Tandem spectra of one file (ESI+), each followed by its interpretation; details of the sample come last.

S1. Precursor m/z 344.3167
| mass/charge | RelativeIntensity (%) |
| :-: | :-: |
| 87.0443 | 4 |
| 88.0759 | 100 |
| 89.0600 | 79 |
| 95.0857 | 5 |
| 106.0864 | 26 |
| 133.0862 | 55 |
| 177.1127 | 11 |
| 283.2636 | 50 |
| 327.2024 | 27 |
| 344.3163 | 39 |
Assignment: C20H42NO3+; most likely C20H41NO3 as [M+H]+. No structure assigned. Class: Fatty Acyls. Observed at 12.3 min.
Candidates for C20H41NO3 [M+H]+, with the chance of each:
  N,N-bis(2-hydroxyethyl)hexadecanamide, CCCCCCCCCCCCCCCC(=O)N(CCO)CCO 22%
  2-(2-hydroxyethylamino)ethyl hexadecanoate, CCCCCCCCCCCCCCCC(=O)OCCNCCO (in silico) 4%
  something else 74%

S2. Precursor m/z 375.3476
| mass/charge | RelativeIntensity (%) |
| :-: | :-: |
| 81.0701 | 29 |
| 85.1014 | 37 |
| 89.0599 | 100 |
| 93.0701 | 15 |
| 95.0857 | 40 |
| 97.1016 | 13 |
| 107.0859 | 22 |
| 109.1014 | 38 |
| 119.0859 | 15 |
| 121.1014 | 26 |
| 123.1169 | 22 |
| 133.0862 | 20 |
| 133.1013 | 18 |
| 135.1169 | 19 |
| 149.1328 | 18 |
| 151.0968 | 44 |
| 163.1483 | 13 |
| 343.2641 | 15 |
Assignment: C22H47O4+; most likely C22H46O4 as [M+H]+. No structure assigned. Observed at 11.8 min.
Candidates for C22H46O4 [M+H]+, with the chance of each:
  2-[2-(2-hexadecoxyethoxy)ethoxy]ethanol, CCCCCCCCCCCCCCCCOCCOCCOCCO 46%
  something else 54%

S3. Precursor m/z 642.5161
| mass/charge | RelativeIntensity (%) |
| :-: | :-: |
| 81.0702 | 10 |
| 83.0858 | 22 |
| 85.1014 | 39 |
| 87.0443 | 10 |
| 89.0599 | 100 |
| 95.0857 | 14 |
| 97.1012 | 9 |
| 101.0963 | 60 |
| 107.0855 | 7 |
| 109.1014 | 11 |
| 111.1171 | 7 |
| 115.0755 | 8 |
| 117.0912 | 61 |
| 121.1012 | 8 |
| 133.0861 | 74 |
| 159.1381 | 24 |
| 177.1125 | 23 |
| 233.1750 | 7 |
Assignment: C33H72NO10+; most likely C33H68O10 as [M+NH4]+. No structure assigned. Class: Organooxygen compounds. Observed at 11.4 min.
Candidates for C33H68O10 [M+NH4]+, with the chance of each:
  CCCCCCCCCCCCCCCOCCOCCOCCOCCOCCOCCOCCOCCOCCO 48%
  something else 52%

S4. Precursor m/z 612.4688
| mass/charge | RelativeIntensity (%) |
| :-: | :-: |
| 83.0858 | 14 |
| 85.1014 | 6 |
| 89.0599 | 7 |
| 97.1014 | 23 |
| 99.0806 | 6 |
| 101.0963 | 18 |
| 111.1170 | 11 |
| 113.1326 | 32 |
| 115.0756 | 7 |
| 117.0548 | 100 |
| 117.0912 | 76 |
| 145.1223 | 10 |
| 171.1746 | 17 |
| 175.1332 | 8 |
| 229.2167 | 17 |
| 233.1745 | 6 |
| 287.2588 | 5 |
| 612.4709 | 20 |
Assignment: C31H66NO10+; most likely C31H62O10 as [M+NH4]+. No structure assigned. Observed at 11.4 min.

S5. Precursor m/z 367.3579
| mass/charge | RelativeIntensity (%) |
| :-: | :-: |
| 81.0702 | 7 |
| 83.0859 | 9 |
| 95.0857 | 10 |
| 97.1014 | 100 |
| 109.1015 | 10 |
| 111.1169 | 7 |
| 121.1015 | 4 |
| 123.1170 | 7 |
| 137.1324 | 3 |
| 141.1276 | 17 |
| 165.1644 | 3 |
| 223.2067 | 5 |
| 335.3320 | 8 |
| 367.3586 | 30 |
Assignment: C24H47O2+; most likely C24H46O2 as [M+H]+. No structure assigned. Observed at 12.3 min.

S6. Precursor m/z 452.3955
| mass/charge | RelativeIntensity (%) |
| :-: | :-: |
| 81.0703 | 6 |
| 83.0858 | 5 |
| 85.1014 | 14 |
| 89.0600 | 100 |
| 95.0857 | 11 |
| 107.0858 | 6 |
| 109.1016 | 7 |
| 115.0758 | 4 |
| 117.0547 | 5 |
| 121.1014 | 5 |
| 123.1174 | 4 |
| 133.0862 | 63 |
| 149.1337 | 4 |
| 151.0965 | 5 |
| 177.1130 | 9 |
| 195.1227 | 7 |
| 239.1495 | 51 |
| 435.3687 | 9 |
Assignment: C24H54NO6+; most likely C24H50O6 as [M+NH4]+. No structure assigned. Observed at 12.4 min.
Candidates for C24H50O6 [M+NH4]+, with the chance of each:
  CCCCCCCCCCCCCCOCCOCCOCCOCCOCCO 53%
  something else 47%

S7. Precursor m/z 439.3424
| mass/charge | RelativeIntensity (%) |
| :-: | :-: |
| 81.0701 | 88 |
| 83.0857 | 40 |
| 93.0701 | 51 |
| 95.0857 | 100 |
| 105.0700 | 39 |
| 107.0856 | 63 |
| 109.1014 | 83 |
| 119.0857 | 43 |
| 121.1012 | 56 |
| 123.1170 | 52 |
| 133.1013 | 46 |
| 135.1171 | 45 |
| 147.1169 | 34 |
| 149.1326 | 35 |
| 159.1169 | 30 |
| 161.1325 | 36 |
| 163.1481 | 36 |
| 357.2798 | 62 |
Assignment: The ion is best explained as C26H47O5+. Observed at 11.8 min.

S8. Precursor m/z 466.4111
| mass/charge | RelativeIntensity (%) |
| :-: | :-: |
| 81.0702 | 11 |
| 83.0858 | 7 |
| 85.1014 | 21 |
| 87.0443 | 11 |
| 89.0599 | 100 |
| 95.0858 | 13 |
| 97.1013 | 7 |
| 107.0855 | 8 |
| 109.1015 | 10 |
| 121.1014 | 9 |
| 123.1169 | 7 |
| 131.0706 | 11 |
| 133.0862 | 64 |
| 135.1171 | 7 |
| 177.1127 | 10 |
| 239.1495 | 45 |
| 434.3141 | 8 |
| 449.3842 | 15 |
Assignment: C25H56NO6+; most likely C25H52O6 as [M+NH4]+. No structure assigned. Observed at 11.6 min.
Candidates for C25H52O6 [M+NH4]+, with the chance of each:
  CCCCCCCCCCCCCCCOCCOCCOCCOCCOCCO 53%
  something else 47%

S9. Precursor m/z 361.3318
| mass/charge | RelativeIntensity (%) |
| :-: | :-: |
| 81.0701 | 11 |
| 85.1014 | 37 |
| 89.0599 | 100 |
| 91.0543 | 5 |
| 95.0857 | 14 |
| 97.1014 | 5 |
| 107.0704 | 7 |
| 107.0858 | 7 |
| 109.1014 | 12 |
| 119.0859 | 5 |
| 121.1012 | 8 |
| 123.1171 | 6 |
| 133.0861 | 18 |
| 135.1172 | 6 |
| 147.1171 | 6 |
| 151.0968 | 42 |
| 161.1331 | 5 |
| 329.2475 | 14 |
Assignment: C21H45O4+; most likely C21H44O4 as [M+H]+. No structure assigned. Observed at 11.5 min.
Candidates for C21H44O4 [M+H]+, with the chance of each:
  2-[2-(2-pentadecoxyethoxy)ethoxy]ethanol, CCCCCCCCCCCCCCCOCCOCCOCCO 37%
  something else 63%

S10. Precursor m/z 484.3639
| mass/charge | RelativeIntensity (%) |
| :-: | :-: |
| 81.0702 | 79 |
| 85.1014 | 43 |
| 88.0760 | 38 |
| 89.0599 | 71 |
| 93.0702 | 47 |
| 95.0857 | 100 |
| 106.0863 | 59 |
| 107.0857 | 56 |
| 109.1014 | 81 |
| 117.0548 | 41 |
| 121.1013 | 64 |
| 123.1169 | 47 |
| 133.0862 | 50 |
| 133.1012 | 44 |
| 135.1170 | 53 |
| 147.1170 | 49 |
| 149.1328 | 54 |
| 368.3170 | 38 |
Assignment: The ion is C27H50NO6+. Observed at 11.4 min.

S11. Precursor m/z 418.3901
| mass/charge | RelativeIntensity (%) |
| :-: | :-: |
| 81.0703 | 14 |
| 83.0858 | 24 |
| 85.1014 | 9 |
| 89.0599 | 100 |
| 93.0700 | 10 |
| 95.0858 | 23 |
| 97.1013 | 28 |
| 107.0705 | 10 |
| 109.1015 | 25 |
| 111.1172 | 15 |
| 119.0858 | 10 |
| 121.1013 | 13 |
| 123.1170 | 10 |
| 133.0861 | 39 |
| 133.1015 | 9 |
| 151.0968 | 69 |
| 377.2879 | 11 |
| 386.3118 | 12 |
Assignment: C24H52NO4+; most likely C24H48O4 as [M+NH4]+. No structure assigned. Class: Organooxygen compounds. Observed at 12.0 min.
Candidates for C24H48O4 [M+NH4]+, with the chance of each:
  2-[2-[2-[(Z)-octadec-9-enoxy]ethoxy]ethoxy]ethanol, CCCCCCCCC=CCCCCCCCCOCCOCCOCCO 44%
  something else 56%

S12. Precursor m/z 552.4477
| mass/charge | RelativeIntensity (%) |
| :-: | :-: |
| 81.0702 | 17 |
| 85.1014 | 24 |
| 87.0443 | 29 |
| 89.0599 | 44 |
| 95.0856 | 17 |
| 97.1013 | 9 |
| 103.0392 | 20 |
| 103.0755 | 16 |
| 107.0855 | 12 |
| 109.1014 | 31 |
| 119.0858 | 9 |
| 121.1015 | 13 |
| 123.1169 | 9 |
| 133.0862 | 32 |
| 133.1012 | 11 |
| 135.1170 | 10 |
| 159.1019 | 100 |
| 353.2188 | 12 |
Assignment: C29H62NO8+; most likely C29H58O8 as [M+NH4]+. No structure assigned. Observed at 11.6 min.

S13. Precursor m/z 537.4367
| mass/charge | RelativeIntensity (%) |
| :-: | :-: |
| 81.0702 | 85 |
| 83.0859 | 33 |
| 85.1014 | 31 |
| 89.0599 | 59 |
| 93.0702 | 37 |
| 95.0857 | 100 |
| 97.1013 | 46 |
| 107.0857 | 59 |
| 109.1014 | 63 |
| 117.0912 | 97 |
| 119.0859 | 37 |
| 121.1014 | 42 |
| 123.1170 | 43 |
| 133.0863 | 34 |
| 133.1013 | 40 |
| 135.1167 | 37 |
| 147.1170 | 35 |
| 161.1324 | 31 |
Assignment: The ion is C29H61O8+. Another ion of the same compound would help confirm this. Observed at 11.4 min.

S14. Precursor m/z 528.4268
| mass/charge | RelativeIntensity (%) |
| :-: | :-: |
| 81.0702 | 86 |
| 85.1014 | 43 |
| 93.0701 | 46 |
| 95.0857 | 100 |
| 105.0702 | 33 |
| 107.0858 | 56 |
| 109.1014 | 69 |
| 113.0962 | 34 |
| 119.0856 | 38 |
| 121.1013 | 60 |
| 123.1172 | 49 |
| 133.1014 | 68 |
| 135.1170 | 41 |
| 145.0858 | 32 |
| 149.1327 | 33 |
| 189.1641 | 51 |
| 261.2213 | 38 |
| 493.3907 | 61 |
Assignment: The ion is C30H58NO6+. Observed at 11.7 min.

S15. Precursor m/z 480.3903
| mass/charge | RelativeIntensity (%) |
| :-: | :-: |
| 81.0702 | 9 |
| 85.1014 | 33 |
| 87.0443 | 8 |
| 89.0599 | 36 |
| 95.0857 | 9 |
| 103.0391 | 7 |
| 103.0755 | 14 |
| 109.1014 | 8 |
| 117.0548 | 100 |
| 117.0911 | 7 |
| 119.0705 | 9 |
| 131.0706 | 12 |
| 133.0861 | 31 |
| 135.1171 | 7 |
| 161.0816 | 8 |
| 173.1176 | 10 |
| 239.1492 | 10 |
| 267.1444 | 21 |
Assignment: C25H54NO7+; most likely C25H50O7 as [M+NH4]+. No structure assigned. Observed at 11.5 min.

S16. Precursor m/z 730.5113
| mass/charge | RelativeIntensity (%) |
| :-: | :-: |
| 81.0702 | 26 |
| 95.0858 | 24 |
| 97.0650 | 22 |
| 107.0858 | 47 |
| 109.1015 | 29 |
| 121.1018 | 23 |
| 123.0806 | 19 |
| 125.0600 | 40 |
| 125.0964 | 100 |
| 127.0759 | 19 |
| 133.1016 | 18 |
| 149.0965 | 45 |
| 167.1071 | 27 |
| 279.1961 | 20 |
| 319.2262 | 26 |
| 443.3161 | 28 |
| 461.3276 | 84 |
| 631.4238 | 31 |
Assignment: C39H72NO11+; most likely C39H68O11 as [M+NH4]+. No structure assigned. Observed at 12.4 min.

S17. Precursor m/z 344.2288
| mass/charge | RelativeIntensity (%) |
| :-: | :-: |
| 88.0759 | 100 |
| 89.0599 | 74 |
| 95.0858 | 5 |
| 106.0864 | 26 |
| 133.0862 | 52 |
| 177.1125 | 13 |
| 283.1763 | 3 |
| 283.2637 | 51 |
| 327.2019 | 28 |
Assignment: The ion is C14H34NO8+. Observed at 12.3 min.

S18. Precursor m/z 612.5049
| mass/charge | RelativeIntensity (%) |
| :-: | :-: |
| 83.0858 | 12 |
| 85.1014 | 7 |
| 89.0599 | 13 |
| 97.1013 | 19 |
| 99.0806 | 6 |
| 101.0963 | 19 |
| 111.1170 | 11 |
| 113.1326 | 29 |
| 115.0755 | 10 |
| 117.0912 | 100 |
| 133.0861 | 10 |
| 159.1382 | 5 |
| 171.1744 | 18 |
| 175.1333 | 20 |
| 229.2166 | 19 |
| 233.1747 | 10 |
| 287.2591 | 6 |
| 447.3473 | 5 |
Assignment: C32H70NO9+; most likely C32H66O9 as [M+NH4]+. No structure assigned. Class: Organooxygen compounds. Observed at 11.6 min.
Candidates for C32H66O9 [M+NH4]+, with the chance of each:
  CCCCCCCCOCC(C)OCC(C)OCC(C)OCC(C)OCC(C)OCC(C)OCC(C)OCC(C)O (in silico) 14%
  something else 86%

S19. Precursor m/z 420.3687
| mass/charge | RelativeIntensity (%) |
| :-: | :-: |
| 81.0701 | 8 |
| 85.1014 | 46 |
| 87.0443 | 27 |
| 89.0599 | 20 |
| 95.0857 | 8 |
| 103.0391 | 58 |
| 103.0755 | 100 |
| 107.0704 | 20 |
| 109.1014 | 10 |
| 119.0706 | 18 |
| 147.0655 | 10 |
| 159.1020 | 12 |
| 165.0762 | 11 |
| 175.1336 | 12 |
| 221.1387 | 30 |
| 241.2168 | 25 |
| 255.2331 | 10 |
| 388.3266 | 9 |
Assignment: C23H50NO5+; most likely C23H46O5 as [M+NH4]+. No structure assigned. Observed at 11.6 min.

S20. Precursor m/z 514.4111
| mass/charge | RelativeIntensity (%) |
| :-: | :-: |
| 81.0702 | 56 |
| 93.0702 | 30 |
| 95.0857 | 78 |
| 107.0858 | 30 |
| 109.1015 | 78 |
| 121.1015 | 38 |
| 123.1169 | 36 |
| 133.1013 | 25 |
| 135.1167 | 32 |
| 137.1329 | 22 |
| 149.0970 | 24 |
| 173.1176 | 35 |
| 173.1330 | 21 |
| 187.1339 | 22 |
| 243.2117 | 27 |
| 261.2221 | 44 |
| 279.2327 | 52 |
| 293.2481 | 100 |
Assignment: C29H56NO6+; most likely C29H52O6 as [M+NH4]+. No structure assigned. Observed at 12.2 min.

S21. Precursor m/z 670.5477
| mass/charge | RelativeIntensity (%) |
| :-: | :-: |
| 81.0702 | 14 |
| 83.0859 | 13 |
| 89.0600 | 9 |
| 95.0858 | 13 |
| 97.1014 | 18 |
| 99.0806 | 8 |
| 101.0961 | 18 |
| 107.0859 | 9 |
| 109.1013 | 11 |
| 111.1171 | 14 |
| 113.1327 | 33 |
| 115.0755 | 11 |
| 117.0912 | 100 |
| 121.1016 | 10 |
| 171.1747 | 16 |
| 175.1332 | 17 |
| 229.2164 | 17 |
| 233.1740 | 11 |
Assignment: C35H76NO10+; most likely C35H72O10 as [M+NH4]+. No structure assigned. Observed at 11.8 min.
Candidates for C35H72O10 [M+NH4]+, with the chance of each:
  CCCCCCCCOCC(C)OCC(C)OCC(C)OCC(C)OCC(C)OCC(C)OCC(C)OCC(C)OCC(C)O (in silico) 13%
  something else 87%

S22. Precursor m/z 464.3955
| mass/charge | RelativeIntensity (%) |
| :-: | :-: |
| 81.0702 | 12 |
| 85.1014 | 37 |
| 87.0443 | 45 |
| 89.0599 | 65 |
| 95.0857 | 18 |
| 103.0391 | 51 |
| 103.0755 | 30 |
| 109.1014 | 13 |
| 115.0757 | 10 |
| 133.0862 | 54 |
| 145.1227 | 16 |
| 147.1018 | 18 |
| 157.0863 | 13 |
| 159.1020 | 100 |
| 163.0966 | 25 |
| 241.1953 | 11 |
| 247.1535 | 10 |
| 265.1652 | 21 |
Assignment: C25H54NO6+; most likely C25H50O6 as [M+NH4]+. No structure assigned. Observed at 11.7 min.
Candidates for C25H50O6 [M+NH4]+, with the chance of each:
  CCCCCCCCCCCCCOCCOCCOCCOCC(=O)OCCCC (in silico) 10%
  something else 90%

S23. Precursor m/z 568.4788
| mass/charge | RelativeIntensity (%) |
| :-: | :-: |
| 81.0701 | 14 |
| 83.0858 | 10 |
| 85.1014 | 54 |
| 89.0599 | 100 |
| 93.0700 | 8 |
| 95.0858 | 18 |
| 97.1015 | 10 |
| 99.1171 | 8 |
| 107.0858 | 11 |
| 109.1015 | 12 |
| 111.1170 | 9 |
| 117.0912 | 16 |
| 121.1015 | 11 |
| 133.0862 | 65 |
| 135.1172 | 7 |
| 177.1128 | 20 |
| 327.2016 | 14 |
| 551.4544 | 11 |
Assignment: C30H66NO8+; most likely C30H62O8 as [M+NH4]+. No structure assigned. Observed at 11.7 min.
Candidates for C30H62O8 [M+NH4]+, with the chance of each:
  CCCCCCCCCCCCCCCCOCCOCCOCCOCCOCCOCCOCCO 43%
  something else 57%

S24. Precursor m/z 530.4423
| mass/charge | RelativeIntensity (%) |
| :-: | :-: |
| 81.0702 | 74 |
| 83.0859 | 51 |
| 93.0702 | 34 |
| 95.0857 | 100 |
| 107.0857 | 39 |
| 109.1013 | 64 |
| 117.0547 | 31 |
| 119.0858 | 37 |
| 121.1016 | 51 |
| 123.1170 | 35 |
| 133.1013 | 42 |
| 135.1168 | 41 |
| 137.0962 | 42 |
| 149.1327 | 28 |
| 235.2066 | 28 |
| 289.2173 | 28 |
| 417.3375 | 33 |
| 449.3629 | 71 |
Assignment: C30H60NO6+; most likely C30H56O6 as [M+NH4]+. No structure assigned. Observed at 12.0 min.

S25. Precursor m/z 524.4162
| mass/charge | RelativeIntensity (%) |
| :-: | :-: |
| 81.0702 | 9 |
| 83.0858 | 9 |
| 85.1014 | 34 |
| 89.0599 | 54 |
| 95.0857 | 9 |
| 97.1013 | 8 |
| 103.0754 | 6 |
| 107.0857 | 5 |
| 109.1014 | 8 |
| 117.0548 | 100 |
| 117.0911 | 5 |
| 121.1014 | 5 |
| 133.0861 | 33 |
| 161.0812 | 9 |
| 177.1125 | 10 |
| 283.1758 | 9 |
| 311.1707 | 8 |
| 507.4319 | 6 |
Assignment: C27H58NO8+; most likely C27H54O8 as [M+NH4]+. No structure assigned. Class: Carboxylic acids and derivatives. Observed at 11.5 min.
Candidates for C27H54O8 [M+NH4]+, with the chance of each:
  CCCCCCCCCCCCCCOCCOCCOCCOCCOCCOCC(=O)OC (in silico) 21%
  something else 79%

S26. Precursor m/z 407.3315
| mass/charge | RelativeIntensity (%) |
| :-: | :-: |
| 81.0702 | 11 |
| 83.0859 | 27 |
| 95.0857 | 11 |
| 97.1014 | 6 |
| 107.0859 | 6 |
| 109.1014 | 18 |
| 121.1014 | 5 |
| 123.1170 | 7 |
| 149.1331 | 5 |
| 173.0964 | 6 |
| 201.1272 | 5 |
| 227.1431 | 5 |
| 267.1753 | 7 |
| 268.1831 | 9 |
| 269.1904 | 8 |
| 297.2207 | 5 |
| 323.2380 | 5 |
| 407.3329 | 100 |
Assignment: The ion is C29H43O+. Class: Steroids and steroid derivatives. Observed at 12.3 min.

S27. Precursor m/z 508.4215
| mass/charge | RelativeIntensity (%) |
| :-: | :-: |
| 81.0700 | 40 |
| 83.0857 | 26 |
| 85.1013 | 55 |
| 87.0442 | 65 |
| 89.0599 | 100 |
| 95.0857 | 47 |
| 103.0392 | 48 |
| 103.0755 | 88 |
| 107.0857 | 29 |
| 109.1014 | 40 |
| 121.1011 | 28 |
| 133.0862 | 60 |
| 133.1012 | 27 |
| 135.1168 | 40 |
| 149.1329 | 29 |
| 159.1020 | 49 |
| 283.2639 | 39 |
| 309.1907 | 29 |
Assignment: C27H58NO7+; most likely C27H54O7 as [M+NH4]+. No structure assigned. Observed at 11.8 min.

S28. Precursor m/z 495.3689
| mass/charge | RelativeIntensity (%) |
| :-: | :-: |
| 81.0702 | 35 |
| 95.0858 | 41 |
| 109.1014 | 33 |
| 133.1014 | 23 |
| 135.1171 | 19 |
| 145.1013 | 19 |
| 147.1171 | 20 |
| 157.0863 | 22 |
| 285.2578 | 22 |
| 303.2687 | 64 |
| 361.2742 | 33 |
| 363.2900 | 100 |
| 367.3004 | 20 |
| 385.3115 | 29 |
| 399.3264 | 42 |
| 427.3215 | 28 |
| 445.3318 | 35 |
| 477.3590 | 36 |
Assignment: C29H51O6+; most likely C29H50O6 as [M+H]+. No structure assigned. Observed at 11.9 min.

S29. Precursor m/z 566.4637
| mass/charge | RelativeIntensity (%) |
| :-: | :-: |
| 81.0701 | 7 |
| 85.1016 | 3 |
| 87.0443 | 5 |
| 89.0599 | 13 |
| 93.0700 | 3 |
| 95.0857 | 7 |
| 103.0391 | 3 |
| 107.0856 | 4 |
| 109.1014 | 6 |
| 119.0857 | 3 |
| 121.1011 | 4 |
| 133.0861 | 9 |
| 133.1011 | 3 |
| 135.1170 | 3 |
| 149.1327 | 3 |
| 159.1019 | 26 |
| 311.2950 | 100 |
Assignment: C30H64NO8+; most likely C30H60O8 as [M+NH4]+. No structure assigned. Observed at 12.0 min.
Candidates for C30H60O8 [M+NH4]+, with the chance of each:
  CCCCCCCCCCCCCCCCCC(=O)OCCOCCOCCOCCOCCOCCO 25%
  CCCCCCCCCCCCCCCCC(CCOCCOCCOCCOCCOCCO)C(=O)O 5%
  something else 70%

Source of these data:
Source given for the study: environmental samples
Instrument: Q Exactive
Material: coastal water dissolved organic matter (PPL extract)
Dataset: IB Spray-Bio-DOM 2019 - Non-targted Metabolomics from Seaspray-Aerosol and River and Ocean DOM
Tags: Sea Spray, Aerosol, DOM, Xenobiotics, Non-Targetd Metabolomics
